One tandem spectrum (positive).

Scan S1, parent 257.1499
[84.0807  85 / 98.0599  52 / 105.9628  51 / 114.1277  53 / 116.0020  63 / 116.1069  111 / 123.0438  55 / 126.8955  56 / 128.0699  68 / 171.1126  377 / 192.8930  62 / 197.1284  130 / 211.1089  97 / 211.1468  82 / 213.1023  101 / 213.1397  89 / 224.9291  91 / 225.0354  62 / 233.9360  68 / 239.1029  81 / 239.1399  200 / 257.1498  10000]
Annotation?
Ion formula C12H21N2O4+; adduct and structure open. (p = 0.92). RT 0.7 min.
Assigned peaks: 84.0807 = C5H10N+; 98.0599 = C5H8NO+; 114.1277 = C7H16N+; 116.1069 = C6H14NO+; 123.0438 = C7H7O2+; 128.0699 = C6H10NO2+; 171.1126 = C8H15N2O2+ loss of C4H6O2; 197.1284 = C10H17N2O2+ loss of C2H4O2; 239.1399 = C12H19N2O3+ loss of H2O; 257.1498 = precursor

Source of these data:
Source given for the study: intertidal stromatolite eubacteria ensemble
Instrument: Q Exactive
Setting: stromatolite barrage pool
Method: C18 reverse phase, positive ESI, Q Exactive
Site: S5
Material: pool water (dissolved organic matter)
Title: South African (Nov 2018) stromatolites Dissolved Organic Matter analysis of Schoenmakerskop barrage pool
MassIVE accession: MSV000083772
